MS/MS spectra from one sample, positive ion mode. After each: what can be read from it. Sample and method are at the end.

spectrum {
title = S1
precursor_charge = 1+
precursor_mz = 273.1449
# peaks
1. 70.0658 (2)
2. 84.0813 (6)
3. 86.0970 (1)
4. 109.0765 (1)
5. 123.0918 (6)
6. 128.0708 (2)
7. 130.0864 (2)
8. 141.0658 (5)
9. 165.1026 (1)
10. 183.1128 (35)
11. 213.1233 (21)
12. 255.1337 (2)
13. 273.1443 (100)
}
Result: Composition C12H21N2O5+; not identified further. Class: Carboxylic acids and derivatives. (p = 0.94). RT = 20 s.
Peaks:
- m/z 70.0658 C4H8N+
- m/z 84.0813 C5H10N+
- m/z 123.0918 C7H11N2+
- m/z 128.0708 C6H10NO2+
- m/z 130.0864 C6H12NO2+
- m/z 141.0658 C6H9N2O2+
- m/z 183.1128 C9H15N2O2+ loss of C3H6O3
- m/z 213.1233 C10H17N2O3+ loss of C2H4O2
- m/z 255.1337 C12H19N2O4+ loss of H2O
- m/z 273.1443 C12H21N2O5+ (precursor)

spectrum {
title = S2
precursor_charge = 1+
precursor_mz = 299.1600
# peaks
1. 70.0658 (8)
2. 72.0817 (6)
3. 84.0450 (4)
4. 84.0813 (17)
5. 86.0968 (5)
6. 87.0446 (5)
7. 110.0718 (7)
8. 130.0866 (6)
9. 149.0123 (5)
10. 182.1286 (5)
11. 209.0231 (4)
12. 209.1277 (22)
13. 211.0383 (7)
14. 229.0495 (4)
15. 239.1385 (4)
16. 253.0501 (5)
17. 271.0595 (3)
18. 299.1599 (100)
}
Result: Composition C14H23N2O5+; not identified further. This ion alone may not settle the call. (p = 0.96). RT = 21 s.
Peaks:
- m/z 70.0658 C4H8N+
- m/z 72.0817 C4H10N+
- m/z 84.0450 C4H6NO+
- m/z 84.0813 C5H10N+
- m/z 86.0968 C5H12N+
- m/z 87.0446 C4H7O2+
- m/z 130.0866 C6H12NO2+
- m/z 209.1277 C11H17N2O2+ loss of C3H6O3
- m/z 239.1385 C12H19N2O3+ loss of C2H4O2
- m/z 299.1599 C14H23N2O5+ (precursor)

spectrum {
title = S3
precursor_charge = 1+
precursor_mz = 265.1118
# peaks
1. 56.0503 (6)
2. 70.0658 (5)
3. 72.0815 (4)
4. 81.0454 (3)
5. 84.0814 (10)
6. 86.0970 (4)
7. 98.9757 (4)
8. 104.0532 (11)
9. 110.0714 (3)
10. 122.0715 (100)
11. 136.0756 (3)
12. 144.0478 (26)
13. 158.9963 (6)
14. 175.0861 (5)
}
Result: Composition C12H17N4OS+; not identified further. Class: Diazines. (p = 0.99). RT = 21 s.
Peaks:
- m/z 56.0503 C3H6N+
- m/z 70.0658 C4H8N+
- m/z 72.0815 C4H10N+
- m/z 84.0814 C5H10N+
- m/z 104.0532 C4H10NS+
- m/z 122.0715 C6H8N3+
- m/z 144.0478 C6H10NOS+
- m/z 175.0861 C10H11N2O+ loss of C2H6N2S

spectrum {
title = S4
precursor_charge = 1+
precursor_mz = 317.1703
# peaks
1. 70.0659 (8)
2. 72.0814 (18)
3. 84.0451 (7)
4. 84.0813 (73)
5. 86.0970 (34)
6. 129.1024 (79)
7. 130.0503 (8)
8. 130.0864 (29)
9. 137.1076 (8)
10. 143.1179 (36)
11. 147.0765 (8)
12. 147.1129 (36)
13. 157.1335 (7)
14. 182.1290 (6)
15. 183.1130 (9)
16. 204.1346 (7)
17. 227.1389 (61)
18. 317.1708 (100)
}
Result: C14H25N2O6+; most likely C14H24N2O6 as [M+H]+. No structure assigned. Class: Carboxylic acids and derivatives. (p = 0.93). RT = 21 s.
Peaks:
- m/z 70.0659 C4H8N+
- m/z 72.0814 C4H10N+
- m/z 84.0451 C4H6NO+
- m/z 84.0813 C5H10N+
- m/z 86.0970 C5H12N+
- m/z 129.1024 C6H13N2O+
- m/z 130.0503 C5H8NO3+
- m/z 130.0864 C6H12NO2+
- m/z 137.1076 C8H13N2+
- m/z 143.1179 C7H15N2O+
- m/z 147.0765 C5H11N2O3+
- m/z 147.1129 C6H15N2O2+
- m/z 157.1335 C8H17N2O+
- m/z 183.1130 C9H15N2O2+
- m/z 227.1389 C11H19N2O3+ loss of C3H6O3
- m/z 317.1708 C14H25N2O6+ (precursor)

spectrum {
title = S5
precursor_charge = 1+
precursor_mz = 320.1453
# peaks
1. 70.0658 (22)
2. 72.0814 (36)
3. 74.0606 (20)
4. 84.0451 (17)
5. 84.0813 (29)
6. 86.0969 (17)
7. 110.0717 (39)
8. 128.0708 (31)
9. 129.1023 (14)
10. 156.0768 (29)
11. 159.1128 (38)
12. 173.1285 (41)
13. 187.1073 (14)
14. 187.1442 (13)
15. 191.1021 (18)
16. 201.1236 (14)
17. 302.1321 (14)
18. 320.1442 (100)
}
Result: C12H22N3O7+; most likely C12H21N3O7 as [M+H]+. No structure assigned. (p = 0.88). RT = 22 s.
Peaks:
- m/z 70.0658 C4H8N+
- m/z 72.0814 C4H10N+
- m/z 74.0606 C3H8NO+
- m/z 84.0451 C4H6NO+
- m/z 84.0813 C5H10N+
- m/z 86.0969 C5H12N+
- m/z 110.0717 C5H8N3+
- m/z 128.0708 C6H10NO2+
- m/z 129.1023 C6H13N2O+
- m/z 156.0768 C6H10N3O2+
- m/z 159.1128 C7H15N2O2+
- m/z 173.1285 C8H17N2O2+
- m/z 187.1073 C8H15N2O3+
- m/z 187.1442 C9H19N2O2+
- m/z 191.1021 C7H15N2O4+
- m/z 201.1236 C9H17N2O3+
- m/z 320.1442 C12H22N3O7+ (precursor)

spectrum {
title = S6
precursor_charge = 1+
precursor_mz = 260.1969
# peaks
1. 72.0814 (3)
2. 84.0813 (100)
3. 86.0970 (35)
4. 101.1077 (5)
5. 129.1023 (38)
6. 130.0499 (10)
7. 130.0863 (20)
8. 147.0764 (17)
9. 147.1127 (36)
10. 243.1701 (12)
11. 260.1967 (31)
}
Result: Composition C12H26N3O3+; not identified further. Class: Carboxylic acids and derivatives. (p = 1.00). RT = 22 s.
Peaks:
- m/z 84.0813 C5H10N+
- m/z 86.0970 C5H12N+
- m/z 101.1077 C5H13N2+
- m/z 129.1023 C6H13N2O+
- m/z 130.0499 C5H8NO3+
- m/z 130.0863 C6H12NO2+
- m/z 147.0764 C5H11N2O3+
- m/z 147.1127 C6H15N2O2+
- m/z 243.1701 C12H23N2O3+ loss of NH3
- m/z 260.1967 C12H26N3O3+ (precursor)

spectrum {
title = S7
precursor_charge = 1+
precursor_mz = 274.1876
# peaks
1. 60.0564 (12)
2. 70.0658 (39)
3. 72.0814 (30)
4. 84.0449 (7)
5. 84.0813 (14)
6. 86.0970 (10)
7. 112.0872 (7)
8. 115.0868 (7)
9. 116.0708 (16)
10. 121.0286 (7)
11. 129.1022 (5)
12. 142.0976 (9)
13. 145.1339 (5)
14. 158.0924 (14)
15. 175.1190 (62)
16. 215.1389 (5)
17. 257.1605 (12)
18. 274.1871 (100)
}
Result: C11H24N5O3+; most likely C11H23N5O3 as [M+H]+. No structure assigned. Class: Carboxylic acids and derivatives. (p = 0.95). RT = 23 s.
Peaks:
- m/z 70.0658 C4H8N+
- m/z 72.0814 C4H10N+
- m/z 84.0449 C4H6NO+
- m/z 84.0813 C5H10N+
- m/z 86.0970 C5H12N+
- m/z 112.0872 C5H10N3+
- m/z 115.0868 C5H11N2O+
- m/z 116.0708 C5H10NO2+
- m/z 121.0286 C7H5O2+
- m/z 129.1022 C6H13N2O+
- m/z 142.0976 C6H12N3O+
- m/z 145.1339 C7H17N2O+
- m/z 158.0924 C6H12N3O2+
- m/z 175.1190 C6H15N4O2+ loss of C5H9NO
- m/z 215.1389 C10H19N2O3+ loss of CH5N3
- m/z 257.1605 C11H21N4O3+ loss of NH3
- m/z 274.1871 C11H24N5O3+ (precursor)
Possible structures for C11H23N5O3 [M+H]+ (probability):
- Arg-Val, CC(C)C(NC(=O)C(N)CCCNC(=N)N)C(=O)O, p=0.06
- Valylarginine, CC(C)C(N)C(=O)NC(CCCNC(=N)N)C(=O)O, p=0.04
- other, p=0.90

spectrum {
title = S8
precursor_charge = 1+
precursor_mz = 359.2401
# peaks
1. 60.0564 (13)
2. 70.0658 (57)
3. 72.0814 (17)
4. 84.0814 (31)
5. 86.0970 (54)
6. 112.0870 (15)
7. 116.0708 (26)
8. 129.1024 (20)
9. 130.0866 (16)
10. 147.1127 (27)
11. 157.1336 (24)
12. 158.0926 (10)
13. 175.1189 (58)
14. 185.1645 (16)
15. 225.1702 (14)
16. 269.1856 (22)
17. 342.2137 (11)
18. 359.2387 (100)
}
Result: Level 3: related to the [M+H]+ ion of leucylisoleucylarginine, CCC(C)C(NC(=O)C(N)CC(C)C)C(=O)NC(CCCN=C(N)N)C(=O)O, with -C3H6 (-42.0470 Da). Formula C15H30N6O4, [M+H]+. The formula is firmer than the structure. RT = 24 s.
Peaks:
- m/z 70.0658 C4H8N+
- m/z 72.0814 C4H10N+
- m/z 84.0814 C5H10N+
- m/z 86.0970 C5H12N+
- m/z 112.0870 C5H10N3+
- m/z 116.0708 C5H10NO2+
- m/z 129.1024 C6H13N2O+
- m/z 130.0866 C6H12NO2+
- m/z 147.1127 C6H15N2O2+
- m/z 157.1336 C8H17N2O+
- m/z 158.0926 C6H12N3O2+
- m/z 175.1189 C6H15N4O2+
- m/z 342.2137 C15H28N5O4+ loss of NH3
- m/z 359.2387 C15H31N6O4+ (precursor)

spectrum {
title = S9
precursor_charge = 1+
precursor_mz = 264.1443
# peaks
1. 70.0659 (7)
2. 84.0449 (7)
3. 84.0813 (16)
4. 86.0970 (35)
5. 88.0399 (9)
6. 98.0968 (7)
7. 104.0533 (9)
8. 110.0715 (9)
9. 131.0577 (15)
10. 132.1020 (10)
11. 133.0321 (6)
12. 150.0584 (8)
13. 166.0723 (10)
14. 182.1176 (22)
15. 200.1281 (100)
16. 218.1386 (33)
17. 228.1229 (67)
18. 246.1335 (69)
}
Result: C11H22NO6+; most likely C11H21NO6 as [M+H]+. No structure assigned. Class: Carboxylic acids and derivatives. (p = 0.97). RT = 24 s.
Peaks:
- m/z 70.0659 C4H8N+
- m/z 84.0449 C4H6NO+
- m/z 84.0813 C5H10N+
- m/z 86.0970 C5H12N+
- m/z 88.0399 C3H6NO2+
- m/z 98.0968 C6H12N+
- m/z 132.1020 C6H14NO2+
- m/z 182.1176 C10H16NO2+ loss of CH6O4
- m/z 200.1281 C10H18NO3+ loss of CH2O2 + H2O
- m/z 218.1386 C10H20NO4+ loss of CH2O2
- m/z 228.1229 C11H18NO4+ loss of 2 H2O
- m/z 246.1335 C11H20NO5+ loss of H2O
Possible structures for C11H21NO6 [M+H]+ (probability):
- CC(C)CC(NCC(=O)C(O)C(O)CO)C(=O)O, p=0.42
- CC(C)CC(NCC1(O)OCC(O)C1O)C(=O)O (in silico), p=0.06
- CCC(C)C(NCC(=O)C(O)C(O)CO)C(=O)O, p=0.04
- other, p=0.48

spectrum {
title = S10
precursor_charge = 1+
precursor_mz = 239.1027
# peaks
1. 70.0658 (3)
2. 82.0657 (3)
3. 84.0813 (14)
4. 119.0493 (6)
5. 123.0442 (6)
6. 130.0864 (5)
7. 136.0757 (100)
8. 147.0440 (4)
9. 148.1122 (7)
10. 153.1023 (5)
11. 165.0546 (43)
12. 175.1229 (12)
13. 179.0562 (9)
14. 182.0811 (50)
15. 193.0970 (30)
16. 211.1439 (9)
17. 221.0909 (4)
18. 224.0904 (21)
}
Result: Level 3: C11H14N2O4 | [M+H]+ | Gly-Tyr or isomer | c1cc(O)ccc1CC(N=C(O)CN)C(=O)O. Compound class: Carboxylic acids and derivatives. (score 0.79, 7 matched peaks). RT = 26 s.
Peaks:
- m/z 119.0493 C8H7O+
- m/z 123.0442 C7H7O2+
- m/z 136.0757 C8H10NO+
- m/z 147.0440 C9H7O2+ loss of C2H8N2O2
- m/z 165.0546 C9H9O3+ loss of C2H6N2O
- m/z 182.0811 C9H12NO3+ loss of C2H3NO
- m/z 193.0970 C10H13N2O2+ loss of CH2O2

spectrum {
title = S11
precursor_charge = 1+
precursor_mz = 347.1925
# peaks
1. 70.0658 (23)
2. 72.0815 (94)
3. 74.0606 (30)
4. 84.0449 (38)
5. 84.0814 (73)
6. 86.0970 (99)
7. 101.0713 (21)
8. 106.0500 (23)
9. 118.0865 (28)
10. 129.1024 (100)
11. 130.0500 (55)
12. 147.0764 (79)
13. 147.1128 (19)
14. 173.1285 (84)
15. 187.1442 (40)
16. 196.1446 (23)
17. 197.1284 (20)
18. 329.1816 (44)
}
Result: C14H27N4O6+; most likely C14H26N4O6 as [M+H]+. No structure assigned. Class: Polypeptides. (p = 0.96). RT = 26 s.
Peaks:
- m/z 70.0658 C4H8N+
- m/z 72.0815 C4H10N+
- m/z 74.0606 C3H8NO+
- m/z 84.0449 C4H6NO+
- m/z 84.0814 C5H10N+
- m/z 86.0970 C5H12N+
- m/z 101.0713 C4H9N2O+
- m/z 106.0500 C3H8NO3+
- m/z 118.0865 C5H12NO2+
- m/z 129.1024 C6H13N2O+
- m/z 130.0500 C5H8NO3+
- m/z 147.0764 C5H11N2O3+
- m/z 147.1128 C6H15N2O2+
- m/z 173.1285 C8H17N2O2+
- m/z 187.1442 C9H19N2O2+
- m/z 196.1446 C10H18N3O+
- m/z 197.1284 C10H17N2O2+
- m/z 329.1816 C14H25N4O5+ loss of H2O

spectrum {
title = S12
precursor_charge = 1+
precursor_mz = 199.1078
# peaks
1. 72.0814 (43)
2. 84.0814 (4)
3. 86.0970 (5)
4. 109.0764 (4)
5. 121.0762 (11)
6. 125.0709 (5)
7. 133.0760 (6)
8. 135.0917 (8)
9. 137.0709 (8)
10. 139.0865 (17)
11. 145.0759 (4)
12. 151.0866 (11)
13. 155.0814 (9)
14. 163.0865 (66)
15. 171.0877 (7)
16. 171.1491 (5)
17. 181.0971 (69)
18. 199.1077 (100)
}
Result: C9H15N2O3+; most likely C9H14N2O3 as [M+H]+. No structure assigned. Class: Diazines. (p = 0.92). RT = 27 s.
Peaks:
- m/z 72.0814 C4H10N+
- m/z 84.0814 C5H10N+
- m/z 86.0970 C5H12N+
- m/z 109.0764 C6H9N2+ loss of C3H6O3
- m/z 121.0762 C7H9N2+ loss of C2H6O3
- m/z 125.0709 C6H9N2O+ loss of C3H6O2
- m/z 133.0760 C8H9N2+ loss of CH6O3
- m/z 135.0917 C8H11N2+ loss of CH2O2 + H2O
- m/z 137.0709 C7H9N2O+ loss of C2H6O2
- m/z 139.0865 C7H11N2O+ loss of C2H4O2
- m/z 145.0759 C9H9N2+ loss of 3 H2O
- m/z 151.0866 C8H11N2O+ loss of CH4O2
- m/z 155.0814 C7H11N2O2+ loss of C2H4O
- m/z 163.0865 C9H11N2O+ loss of 2 H2O
- m/z 181.0971 C9H13N2O2+ loss of H2O
- m/z 199.1077 C9H15N2O3+ (precursor)
Possible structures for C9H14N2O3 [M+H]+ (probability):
- 2-Methyl-3-(2',3',4'-trihydroxybutyl)pyrazine, Cc1nccnc1CC(O)C(O)CO, p=0.26
- 4-(6-methylpyrazin-2-yl)butane-1,2,3-triol, Cc1cncc(CC(O)C(O)CO)n1, p=0.22
- other, p=0.52

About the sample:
Species: Homo sapiens
MS platform: Q Exactive
Run details: material: feces; method: C18 reverse phase, ESI positive, Q Exactive; clinical group: rheumatoid arthritis; time: visit T1; extract: methanol-water (1:1); treatment: anti-inflammatory diet
Project: Pilot Anti-inflammatory Diet in Rheumatoid Arthritis Patients with Active Disease
Tags: rheumatoid arthritis, diet
